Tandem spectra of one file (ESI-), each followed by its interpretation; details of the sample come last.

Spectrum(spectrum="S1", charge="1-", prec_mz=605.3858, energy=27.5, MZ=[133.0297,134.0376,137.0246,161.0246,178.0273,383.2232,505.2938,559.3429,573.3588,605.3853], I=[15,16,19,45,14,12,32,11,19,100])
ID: Ion C38H53O6-, likely [M-H]- of C38H54O6; structure open.
Peak assignments: 605.3853 precursor; 573.3588 C37H49O5- (CH4O lost); 559.3429 C36H47O5- (C2H6O lost); 383.2232 C24H31O4-; 178.0273 C9H6O4-•; 161.0246 C9H5O3-; 137.0246 C7H5O3-; 134.0376 C8H6O2-•; 133.0297 C8H5O2-

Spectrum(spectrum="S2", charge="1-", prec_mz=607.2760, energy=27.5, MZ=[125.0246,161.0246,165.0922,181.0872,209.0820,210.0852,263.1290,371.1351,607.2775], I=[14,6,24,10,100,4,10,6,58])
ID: Ion C31H43O12-, likely [M-H]- of C31H44O12; structure open. Class: Organooxygen compounds.
Peak assignments: 607.2775 precursor; 371.1351 C17H23O9-; 263.1290 C15H19O4-; 209.0820 C11H13O4-; 181.0872 C10H13O3-; 165.0922 C10H13O2-; 161.0246 C9H5O3-; 125.0246 C6H5O3-

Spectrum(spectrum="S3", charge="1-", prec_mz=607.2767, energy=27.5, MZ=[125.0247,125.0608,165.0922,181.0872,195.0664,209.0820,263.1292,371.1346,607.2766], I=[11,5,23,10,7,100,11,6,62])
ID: Ion C31H43O12-, likely [M-H]- of C31H44O12; structure open.
Peak assignments: 607.2766 precursor; 371.1346 C17H23O9-; 263.1292 C15H19O4-; 209.0820 C11H13O4-; 195.0664 C10H11O4-; 181.0872 C10H13O3-; 165.0922 C10H13O2-; 125.0608 C7H9O2-; 125.0247 C6H5O3-

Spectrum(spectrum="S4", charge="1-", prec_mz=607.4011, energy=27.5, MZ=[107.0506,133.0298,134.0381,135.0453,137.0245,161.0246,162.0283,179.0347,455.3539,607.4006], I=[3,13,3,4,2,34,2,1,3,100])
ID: Ion C38H55O6-, likely [M-H]- of C38H56O6; structure open.
Peak assignments: 607.4006 precursor; 455.3539 C30H47O3- (C8H8O3 lost); 179.0347 C9H7O4-; 161.0246 C9H5O3-; 137.0245 C7H5O3-; 135.0453 C8H7O2-; 133.0298 C8H5O2-; 107.0506 C7H7O-

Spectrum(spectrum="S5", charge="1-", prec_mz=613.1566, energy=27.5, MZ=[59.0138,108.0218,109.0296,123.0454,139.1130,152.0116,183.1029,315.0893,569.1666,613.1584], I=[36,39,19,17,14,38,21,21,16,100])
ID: Ion C30H29O14-, likely [M-H]- of C30H30O14; structure open.
Peak assignments: 613.1584 precursor; 569.1666 C29H29O12- (CO2 lost); 183.1029 C10H15O3-; 152.0116 C7H4O4-•; 139.1130 C9H15O-; 123.0454 C7H7O2-; 109.0296 C6H5O2-; 108.0218 C6H4O2-•; 59.0138 C2H3O2-

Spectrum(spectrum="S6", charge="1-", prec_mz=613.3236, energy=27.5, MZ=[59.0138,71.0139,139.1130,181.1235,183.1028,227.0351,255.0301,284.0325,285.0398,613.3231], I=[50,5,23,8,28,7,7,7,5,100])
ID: Ion C31H49O12-, likely [M-H]- of C31H50O12; structure open.
Peak assignments: 613.3231 precursor; 284.0325 C15H8O6-•; 227.0351 C13H7O4-; 183.1028 C10H15O3-; 181.1235 C11H17O2-; 139.1130 C9H15O-; 71.0139 C3H3O2-; 59.0138 C2H3O2-

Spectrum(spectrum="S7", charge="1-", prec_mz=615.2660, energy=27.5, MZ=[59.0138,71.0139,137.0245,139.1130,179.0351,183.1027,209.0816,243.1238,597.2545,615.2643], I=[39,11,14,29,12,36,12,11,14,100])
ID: The ion is C29H43O14-.
Peak assignments: 615.2643 precursor; 597.2545 C29H41O13- (H2O lost); 243.1238 C12H19O5-; 209.0816 C11H13O4-; 183.1027 C10H15O3-; 179.0351 C9H7O4-; 139.1130 C9H15O-; 137.0245 C7H5O3-; 71.0139 C3H3O2-; 59.0138 C2H3O2-

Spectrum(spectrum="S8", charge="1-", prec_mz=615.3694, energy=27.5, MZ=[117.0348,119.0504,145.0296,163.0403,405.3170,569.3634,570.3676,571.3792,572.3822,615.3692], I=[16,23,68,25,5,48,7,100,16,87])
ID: The ion is C39H51O6-.
Peak assignments: 615.3692 precursor; 571.3792 C38H51O4- (CO2 lost); 569.3634 C38H49O4- (CH2O2 lost); 405.3170 C29H41O-; 163.0403 C9H7O3-; 145.0296 C9H5O2-; 119.0504 C8H7O-; 117.0348 C8H5O-

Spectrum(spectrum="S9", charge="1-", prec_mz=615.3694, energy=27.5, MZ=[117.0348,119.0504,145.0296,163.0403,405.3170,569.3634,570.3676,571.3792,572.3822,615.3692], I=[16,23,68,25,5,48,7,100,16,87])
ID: The ion is C39H51O6-.
Peak assignments: 615.3692 precursor; 571.3792 C38H51O4- (CO2 lost); 569.3634 C38H49O4- (CH2O2 lost); 405.3170 C29H41O-; 163.0403 C9H7O3-; 145.0296 C9H5O2-; 119.0504 C8H7O-; 117.0348 C8H5O-

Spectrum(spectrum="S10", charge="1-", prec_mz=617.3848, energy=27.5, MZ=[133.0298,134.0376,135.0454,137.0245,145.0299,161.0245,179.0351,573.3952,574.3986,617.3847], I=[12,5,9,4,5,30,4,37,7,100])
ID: Ion C39H53O6-, likely [M-H]- of C39H54O6; structure open.
Chance of each structure for C39H54O6 [M-H]-: 0.12 3-O-Caffeoyloleanolic acid, CC1(C)CCC2(C(=O)O)CCC3(C)C(=CCC4C5(C)CCC(OC(=O)C=Cc6ccc(O)c(O)c6)C(C)(C)C5CCC43C)C2C1; 0.07 3beta-O-cis-caffeoylbetulinic acid, C=C(C)C1CCC2(C(=O)O)CCC3(C)C(CCC4C5(C)CCC(OC(=O)C=Cc6ccc(O)c(O)c6)C(C)(C)C5CCC43C)C12; 0.05 C=C(C)C1CCC2(C)CCC3(C)C(CCC4(O)C5(C)CCC(OC(=O)C=Cc6ccc(O)c(O)c6)C(C)(C)C5CC(=O)C34C)C12; 0.76 not listed
Peak assignments: 617.3847 precursor; 573.3952 C38H53O4- (CO2 lost); 179.0351 C9H7O4-; 161.0245 C9H5O3-; 145.0299 C9H5O2-; 137.0245 C7H5O3-; 135.0454 C8H7O2-; 134.0376 C8H6O2-•; 133.0298 C8H5O2-

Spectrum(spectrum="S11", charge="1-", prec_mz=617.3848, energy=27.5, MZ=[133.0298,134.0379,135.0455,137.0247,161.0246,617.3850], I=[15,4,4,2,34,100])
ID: Ion C39H53O6-, likely [M-H]- of C39H54O6; structure open.
Chance of each structure for C39H54O6 [M-H]-: 0.13 3-O-Caffeoyloleanolic acid, CC1(C)CCC2(C(=O)O)CCC3(C)C(=CCC4C5(C)CCC(OC(=O)C=Cc6ccc(O)c(O)c6)C(C)(C)C5CCC43C)C2C1; 0.07 3beta-O-cis-caffeoylbetulinic acid, C=C(C)C1CCC2(C(=O)O)CCC3(C)C(CCC4C5(C)CCC(OC(=O)C=Cc6ccc(O)c(O)c6)C(C)(C)C5CCC43C)C12; 0.05 C=C(C)C1CCC2(C)CCC3(C)C(CCC4(O)C5(C)CCC(OC(=O)C=Cc6ccc(O)c(O)c6)C(C)(C)C5CC(=O)C34C)C12; 0.75 not listed
Peak assignments: 617.3850 precursor; 161.0246 C9H5O3-; 137.0247 C7H5O3-; 135.0455 C8H7O2-; 134.0379 C8H6O2-•; 133.0298 C8H5O2-

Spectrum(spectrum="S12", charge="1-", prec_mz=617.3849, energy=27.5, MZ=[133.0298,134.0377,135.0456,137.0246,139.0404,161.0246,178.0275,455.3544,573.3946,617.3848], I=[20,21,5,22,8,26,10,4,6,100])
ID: Ion C39H53O6-, likely [M-H]- of C39H54O6; structure open.
Chance of each structure for C39H54O6 [M-H]-: 0.12 3-O-Caffeoyloleanolic acid, CC1(C)CCC2(C(=O)O)CCC3(C)C(=CCC4C5(C)CCC(OC(=O)C=Cc6ccc(O)c(O)c6)C(C)(C)C5CCC43C)C2C1; 0.07 3beta-O-cis-caffeoylbetulinic acid, C=C(C)C1CCC2(C(=O)O)CCC3(C)C(CCC4C5(C)CCC(OC(=O)C=Cc6ccc(O)c(O)c6)C(C)(C)C5CCC43C)C12; 0.05 C=C(C)C1CCC2(C)CCC3(C)C(CCC4(O)C5(C)CCC(OC(=O)C=Cc6ccc(O)c(O)c6)C(C)(C)C5CC(=O)C34C)C12; 0.76 not listed
Peak assignments: 617.3848 precursor; 573.3946 C38H53O4- (CO2 lost); 455.3544 C30H47O3- (C9H6O3 lost); 178.0275 C9H6O4-•; 161.0246 C9H5O3-; 139.0404 C7H7O3-; 137.0246 C7H5O3-; 135.0456 C8H7O2-; 134.0377 C8H6O2-•; 133.0298 C8H5O2-

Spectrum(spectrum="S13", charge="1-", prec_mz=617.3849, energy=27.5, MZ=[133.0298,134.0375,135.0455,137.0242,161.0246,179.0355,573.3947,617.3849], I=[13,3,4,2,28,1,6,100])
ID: Ion C39H53O6-, likely [M-H]- of C39H54O6; structure open.
Chance of each structure for C39H54O6 [M-H]-: 0.13 3-O-Caffeoyloleanolic acid, CC1(C)CCC2(C(=O)O)CCC3(C)C(=CCC4C5(C)CCC(OC(=O)C=Cc6ccc(O)c(O)c6)C(C)(C)C5CCC43C)C2C1; 0.07 3beta-O-cis-caffeoylbetulinic acid, C=C(C)C1CCC2(C(=O)O)CCC3(C)C(CCC4C5(C)CCC(OC(=O)C=Cc6ccc(O)c(O)c6)C(C)(C)C5CCC43C)C12; 0.05 C=C(C)C1CCC2(C)CCC3(C)C(CCC4(O)C5(C)CCC(OC(=O)C=Cc6ccc(O)c(O)c6)C(C)(C)C5CC(=O)C34C)C12; 0.75 not listed
Peak assignments: 617.3849 precursor; 573.3947 C38H53O4- (CO2 lost); 179.0355 C9H7O4-; 161.0246 C9H5O3-; 137.0242 C7H5O3-; 135.0455 C8H7O2-; 133.0298 C8H5O2-

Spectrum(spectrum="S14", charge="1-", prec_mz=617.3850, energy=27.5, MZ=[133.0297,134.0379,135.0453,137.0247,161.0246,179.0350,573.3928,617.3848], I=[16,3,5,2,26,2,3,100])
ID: Ion C39H53O6-, likely [M-H]- of C39H54O6; structure open.
Chance of each structure for C39H54O6 [M-H]-: 0.13 3-O-Caffeoyloleanolic acid, CC1(C)CCC2(C(=O)O)CCC3(C)C(=CCC4C5(C)CCC(OC(=O)C=Cc6ccc(O)c(O)c6)C(C)(C)C5CCC43C)C2C1; 0.07 3beta-O-cis-caffeoylbetulinic acid, C=C(C)C1CCC2(C(=O)O)CCC3(C)C(CCC4C5(C)CCC(OC(=O)C=Cc6ccc(O)c(O)c6)C(C)(C)C5CCC43C)C12; 0.05 C=C(C)C1CCC2(C)CCC3(C)C(CCC4(O)C5(C)CCC(OC(=O)C=Cc6ccc(O)c(O)c6)C(C)(C)C5CC(=O)C34C)C12; 0.75 not listed
Peak assignments: 617.3848 precursor; 179.0350 C9H7O4-; 161.0246 C9H5O3-; 137.0247 C7H5O3-; 135.0453 C8H7O2-; 134.0379 C8H6O2-•; 133.0297 C8H5O2-

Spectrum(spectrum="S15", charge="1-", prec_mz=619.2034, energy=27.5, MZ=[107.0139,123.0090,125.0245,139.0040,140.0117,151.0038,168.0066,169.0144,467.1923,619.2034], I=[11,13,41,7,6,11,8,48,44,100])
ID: The ion is C30H35O14-.
Peak assignments: 619.2034 precursor; 467.1923 C23H31O10- (C7H4O4 lost); 169.0144 C7H5O5-; 168.0066 C7H4O5-•; 140.0117 C6H4O4-•; 125.0245 C6H5O3-

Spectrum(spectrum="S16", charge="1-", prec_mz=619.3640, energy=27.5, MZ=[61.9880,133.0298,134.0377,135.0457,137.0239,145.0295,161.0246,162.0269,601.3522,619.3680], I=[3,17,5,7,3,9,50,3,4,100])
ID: Ion C38H51O7-, likely [M-H]- of C38H52O7; structure open.
Peak assignments: 619.3680 precursor; 601.3522 C38H49O6- (H2O lost); 161.0246 C9H5O3-; 145.0295 C9H5O2-; 137.0239 C7H5O3-; 135.0457 C8H7O2-; 134.0377 C8H6O2-•; 133.0298 C8H5O2-

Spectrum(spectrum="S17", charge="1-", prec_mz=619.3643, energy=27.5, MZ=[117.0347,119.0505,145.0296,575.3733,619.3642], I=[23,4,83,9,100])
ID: Ion C38H51O7-, likely [M-H]- of C38H52O7; structure open.
Peak assignments: 619.3642 precursor; 575.3733 C37H51O5- (CO2 lost); 145.0296 C9H5O2-; 119.0505 C8H7O-; 117.0347 C8H5O-

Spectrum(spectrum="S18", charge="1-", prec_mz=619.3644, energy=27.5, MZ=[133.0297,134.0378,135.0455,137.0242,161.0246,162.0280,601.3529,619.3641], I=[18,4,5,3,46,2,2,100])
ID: Ion C38H51O7-, likely [M-H]- of C38H52O7; structure open.
Peak assignments: 619.3641 precursor; 601.3529 C38H49O6- (H2O lost); 161.0246 C9H5O3-; 137.0242 C7H5O3-; 135.0455 C8H7O2-; 133.0297 C8H5O2-

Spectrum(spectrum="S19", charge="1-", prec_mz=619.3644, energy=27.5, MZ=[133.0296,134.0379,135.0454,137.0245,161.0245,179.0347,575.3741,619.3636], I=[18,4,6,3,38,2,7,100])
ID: Ion C38H51O7-, likely [M-H]- of C38H52O7; structure open.
Peak assignments: 619.3636 precursor; 575.3741 C37H51O5- (CO2 lost); 179.0347 C9H7O4-; 161.0245 C9H5O3-; 137.0245 C7H5O3-; 135.0454 C8H7O2-; 134.0379 C8H6O2-•; 133.0296 C8H5O2-

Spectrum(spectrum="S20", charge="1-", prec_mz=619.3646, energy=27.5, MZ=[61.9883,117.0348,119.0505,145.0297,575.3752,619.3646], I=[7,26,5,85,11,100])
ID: Ion C38H51O7-, likely [M-H]- of C38H52O7; structure open.
Peak assignments: 619.3646 precursor; 575.3752 C37H51O5- (CO2 lost); 145.0297 C9H5O2-; 119.0505 C8H7O-; 117.0348 C8H5O-

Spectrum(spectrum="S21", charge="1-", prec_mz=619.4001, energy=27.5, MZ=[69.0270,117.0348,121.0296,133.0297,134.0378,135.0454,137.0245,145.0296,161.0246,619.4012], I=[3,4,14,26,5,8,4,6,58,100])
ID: Ion C39H55O6-, likely [M-H]- of C39H56O6; structure open. Class: Prenol lipids.
Peak assignments: 619.4012 precursor; 161.0246 C9H5O3-; 145.0296 C9H5O2-; 137.0245 C7H5O3-; 135.0454 C8H7O2-; 133.0297 C8H5O2-; 121.0296 C7H5O2-; 117.0348 C8H5O-

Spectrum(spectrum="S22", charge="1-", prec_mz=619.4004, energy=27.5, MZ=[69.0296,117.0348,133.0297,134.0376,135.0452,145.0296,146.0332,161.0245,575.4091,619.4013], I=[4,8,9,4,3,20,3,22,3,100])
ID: Ion C39H55O6-, likely [M-H]- of C39H56O6; structure open.
Peak assignments: 619.4013 precursor; 161.0245 C9H5O3-; 145.0296 C9H5O2-; 135.0452 C8H7O2-; 134.0376 C8H6O2-•; 133.0297 C8H5O2-; 117.0348 C8H5O-

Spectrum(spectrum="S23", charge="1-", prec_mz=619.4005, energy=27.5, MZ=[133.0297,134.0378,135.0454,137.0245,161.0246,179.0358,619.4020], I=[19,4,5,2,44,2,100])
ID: Ion C39H55O6-, likely [M-H]- of C39H56O6; structure open.
Peak assignments: 619.4020 precursor; 179.0358 C9H7O4-; 161.0246 C9H5O3-; 137.0245 C7H5O3-; 135.0454 C8H7O2-; 133.0297 C8H5O2-

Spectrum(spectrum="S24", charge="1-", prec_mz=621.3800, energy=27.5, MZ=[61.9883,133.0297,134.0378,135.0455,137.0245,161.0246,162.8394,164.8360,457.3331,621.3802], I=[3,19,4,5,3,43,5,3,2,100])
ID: Ion C38H53O7-, likely [M-H]- of C38H54O7; structure open.
Peak assignments: 621.3802 precursor; 457.3331 C29H45O4- (C9H8O3 lost); 161.0246 C9H5O3-; 137.0245 C7H5O3-; 135.0455 C8H7O2-; 133.0297 C8H5O2-

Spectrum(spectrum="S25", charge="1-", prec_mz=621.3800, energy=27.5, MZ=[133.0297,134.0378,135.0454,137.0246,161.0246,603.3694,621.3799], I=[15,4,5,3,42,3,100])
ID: Ion C38H53O7-, likely [M-H]- of C38H54O7; structure open.
Peak assignments: 621.3799 precursor; 603.3694 C38H51O6- (H2O lost); 161.0246 C9H5O3-; 137.0246 C7H5O3-; 135.0454 C8H7O2-; 133.0297 C8H5O2-

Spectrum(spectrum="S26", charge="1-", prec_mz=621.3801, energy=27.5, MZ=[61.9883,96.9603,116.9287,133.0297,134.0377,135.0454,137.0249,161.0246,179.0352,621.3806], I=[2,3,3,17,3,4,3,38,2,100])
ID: Ion C38H53O7-, likely [M-H]- of C38H54O7; structure open.
Peak assignments: 621.3806 precursor; 179.0352 C9H7O4-; 161.0246 C9H5O3-; 137.0249 C7H5O3-; 135.0454 C8H7O2-; 133.0297 C8H5O2-

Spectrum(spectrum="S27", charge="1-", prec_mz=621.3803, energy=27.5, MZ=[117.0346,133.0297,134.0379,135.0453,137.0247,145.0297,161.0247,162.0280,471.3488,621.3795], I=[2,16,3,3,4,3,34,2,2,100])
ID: Ion C38H53O7-, likely [M-H]- of C38H54O7; structure open.
Peak assignments: 621.3795 precursor; 471.3488 C30H47O4- (C8H6O3 lost); 161.0247 C9H5O3-; 145.0297 C9H5O2-; 137.0247 C7H5O3-; 135.0453 C8H7O2-; 133.0297 C8H5O2-; 117.0346 C8H5O-

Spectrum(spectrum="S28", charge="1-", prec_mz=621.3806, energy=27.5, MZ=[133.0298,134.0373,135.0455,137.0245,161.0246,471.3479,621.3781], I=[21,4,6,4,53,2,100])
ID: Ion C38H53O7-, likely [M-H]- of C38H54O7; structure open.
Peak assignments: 621.3781 precursor; 471.3479 C30H47O4- (C8H6O3 lost); 161.0246 C9H5O3-; 137.0245 C7H5O3-; 135.0455 C8H7O2-; 133.0298 C8H5O2-

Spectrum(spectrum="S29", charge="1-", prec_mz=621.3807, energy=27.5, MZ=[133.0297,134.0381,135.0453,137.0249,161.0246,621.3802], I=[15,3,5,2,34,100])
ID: Ion C38H53O7-, likely [M-H]- of C38H54O7; structure open.
Peak assignments: 621.3802 precursor; 161.0246 C9H5O3-; 137.0249 C7H5O3-; 135.0453 C8H7O2-; 133.0297 C8H5O2-

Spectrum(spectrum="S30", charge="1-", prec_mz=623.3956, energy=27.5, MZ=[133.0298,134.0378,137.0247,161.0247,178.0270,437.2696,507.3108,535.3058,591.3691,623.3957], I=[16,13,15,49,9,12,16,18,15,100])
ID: Ion C38H55O7-, likely [M-H]- of C38H56O7; structure open.
Peak assignments: 623.3957 precursor; 591.3691 C37H51O6- (CH4O lost); 535.3058 C33H43O6- (C5H12O lost); 507.3108 C32H43O5- (C6H12O2 lost); 437.2696 C28H37O4- (C10H18O3 lost); 178.0270 C9H6O4-•; 161.0247 C9H5O3-; 137.0247 C7H5O3-; 134.0378 C8H6O2-•; 133.0298 C8H5O2-

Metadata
Organism listed for the study: Callistemon rigidus
Acquired on: Q Exactive
Study: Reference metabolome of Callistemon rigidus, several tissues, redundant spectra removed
